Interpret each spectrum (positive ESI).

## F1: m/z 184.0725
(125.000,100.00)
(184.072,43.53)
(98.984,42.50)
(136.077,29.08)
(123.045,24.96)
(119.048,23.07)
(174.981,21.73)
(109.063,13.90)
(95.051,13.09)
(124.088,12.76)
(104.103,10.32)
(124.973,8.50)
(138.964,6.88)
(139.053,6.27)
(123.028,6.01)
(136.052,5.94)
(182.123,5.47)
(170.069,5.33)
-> Tentative composition C5H15NO4P+. Likely class: Organic phosphoric acids and derivatives. It comes off at 0.3 min.
Peaks: 139.053 = C4H12O3P+ (loss of CH3NO) | 125.000 = C2H6O4P+ (loss of C3H9N) | 98.984 = H4O4P+ (loss of C5H11N)

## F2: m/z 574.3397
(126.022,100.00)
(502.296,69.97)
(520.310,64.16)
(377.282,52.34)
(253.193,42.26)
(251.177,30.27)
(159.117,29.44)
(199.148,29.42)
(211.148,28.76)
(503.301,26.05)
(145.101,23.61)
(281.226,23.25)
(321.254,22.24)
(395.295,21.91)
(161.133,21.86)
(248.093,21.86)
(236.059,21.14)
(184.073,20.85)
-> Level 3: C29H51NO8S | [M+H]+ | CC(CCC(O)C(C)C(=O)NCCS(=O)(=O)O)C1CCC2C3C(O)CC4CC(O)CCC4(C)C3CC(O)C12C or isomer. It comes off at 4.2 min.
Peaks: 520.310 = C29H46NO5S+ (loss of 3 H2O) | 502.296 = C29H44NO4S+ (loss of H8O4) | 377.282 = C27H37O+ | 281.226 = C21H29+ | 253.193 = C19H25+ | 236.059 = C8H14NO5S+ | 211.148 = C16H19+ | 199.148 = C15H19+ | 161.133 = C12H17+ | 159.117 = C12H15+ | 145.101 = C11H13+ | 126.022 = C2H8NO3S+

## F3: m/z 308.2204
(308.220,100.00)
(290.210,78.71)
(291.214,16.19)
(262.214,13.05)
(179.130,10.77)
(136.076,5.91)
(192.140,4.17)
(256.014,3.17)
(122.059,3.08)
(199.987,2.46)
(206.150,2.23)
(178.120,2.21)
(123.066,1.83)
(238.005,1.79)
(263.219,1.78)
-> Ion C18H30NO3+, likely [M+H]+ of C18H29NO3; structure open. Likely class: Pyridines and derivatives. It comes off at 4.4 min.
Peaks: 308.220 = C18H30NO3+ precursor | 290.210 = C18H28NO2+ (loss of H2O) | 262.214 = C17H28NO+ (loss of CH2O2) | 192.140 = C12H18NO+ | 136.076 = C8H10NO+

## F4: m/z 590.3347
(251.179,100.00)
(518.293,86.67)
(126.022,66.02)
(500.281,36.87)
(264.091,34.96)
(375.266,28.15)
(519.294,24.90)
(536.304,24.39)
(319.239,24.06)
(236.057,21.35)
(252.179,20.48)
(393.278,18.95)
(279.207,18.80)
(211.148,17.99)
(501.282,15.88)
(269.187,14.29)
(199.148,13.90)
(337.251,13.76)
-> Composition C29H52NO9S+; not identified further. Another ion of the same compound would help confirm this. It comes off at 3.7 min.
Peaks: 536.304 = C29H46NO6S+ (loss of 3 H2O) | 518.293 = C29H44NO5S+ (loss of H8O4) | 375.266 = C27H35O+ | 319.239 = C24H31+ | 279.207 = C21H27+ | 269.187 = C19H25O+ | 264.091 = C10H18NO5S+ | 211.148 = C16H19+ | 199.148 = C15H19+ | 126.022 = C2H8NO3S+

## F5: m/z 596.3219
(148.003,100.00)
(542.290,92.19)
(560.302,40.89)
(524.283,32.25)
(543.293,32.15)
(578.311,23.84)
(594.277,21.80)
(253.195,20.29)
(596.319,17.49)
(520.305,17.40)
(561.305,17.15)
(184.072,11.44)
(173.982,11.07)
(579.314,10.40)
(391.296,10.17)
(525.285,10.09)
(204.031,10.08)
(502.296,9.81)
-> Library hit: C1(O)CC2CC(O)CCC2(C)C2CC(O)C3(C)C(C(C)CCC(O)C(C)C(=O)NCCS(=O)(=O)O)CCC3C12; C29H51NO8S; [M+Na]+. It comes off at 4.3 min.
Peaks: 596.319 = C29H51NNaO8S+ precursor | 578.311 = C29H49NNaO7S+ (loss of H2O) | 173.982 = C3H5NNaO4S+

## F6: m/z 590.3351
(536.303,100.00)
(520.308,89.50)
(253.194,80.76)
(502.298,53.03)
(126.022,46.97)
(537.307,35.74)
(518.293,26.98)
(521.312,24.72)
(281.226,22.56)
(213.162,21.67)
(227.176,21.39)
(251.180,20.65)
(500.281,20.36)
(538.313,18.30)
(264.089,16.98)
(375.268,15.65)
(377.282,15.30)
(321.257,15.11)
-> Level 3: related to the [M+H-H2O]+ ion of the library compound, CC(CCC(O)C(C)C(=O)NCCS(=O)(=O)O)C1CCC2C3C(O)CC4CC(O)CCC4(C)C3CC(O)C12C, with +H2O2 (+34.0055 Da). 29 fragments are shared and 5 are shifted. Ion formula C29H52NO9S+. Reads as two hydroxyls across a double bond. The formula is firmer than the structure. It comes off at 4.3 min.
Peaks: 536.303 = C29H46NO6S+ (loss of 3 H2O) | 377.282 = C27H37O+ | 264.089 = C10H18NO5S+ | 253.194 = C19H25+ | 227.176 = C17H23+ | 213.162 = C16H21+ | 126.022 = C2H8NO3S+

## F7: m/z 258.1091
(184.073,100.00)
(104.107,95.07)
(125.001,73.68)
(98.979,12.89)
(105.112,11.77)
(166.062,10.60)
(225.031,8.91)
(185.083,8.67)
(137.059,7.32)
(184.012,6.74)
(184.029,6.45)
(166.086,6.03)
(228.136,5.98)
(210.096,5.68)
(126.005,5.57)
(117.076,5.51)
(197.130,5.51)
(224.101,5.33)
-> Composition C8H21NO6P+; not identified further. Likely class: Glycerophospholipids. It comes off at 0.6 min.
Peaks: 166.062 = C5H13NO3P+ (loss of C3H8O3) | 137.059 = C8H9O2+ | 125.001 = C2H6O4P+ | 104.107 = C5H14NO+

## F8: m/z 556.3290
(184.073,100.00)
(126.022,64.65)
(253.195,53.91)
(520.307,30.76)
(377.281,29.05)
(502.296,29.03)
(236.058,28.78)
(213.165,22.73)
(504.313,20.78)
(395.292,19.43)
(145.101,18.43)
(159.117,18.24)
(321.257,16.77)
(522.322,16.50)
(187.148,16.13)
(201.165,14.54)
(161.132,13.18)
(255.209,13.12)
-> Level 4: C29H50NO7S+. It comes off at 4.4 min.
Peaks: 520.307 = C29H46NO5S+ (loss of 2 H2O) | 502.296 = C29H44NO4S+ (loss of 3 H2O) | 395.292 = C27H39O2+ | 377.281 = C27H37O+ | 321.257 = C21H37S+ | 255.209 = C19H27+ | 236.058 = C8H14NO5S+ | 187.148 = C14H19+ | 161.132 = C12H17+ | 159.117 = C12H15+ | 145.101 = C11H13+ | 126.022 = C2H8NO3S+

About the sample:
Source given for the study: animalia
Instrument: maXis
Preparation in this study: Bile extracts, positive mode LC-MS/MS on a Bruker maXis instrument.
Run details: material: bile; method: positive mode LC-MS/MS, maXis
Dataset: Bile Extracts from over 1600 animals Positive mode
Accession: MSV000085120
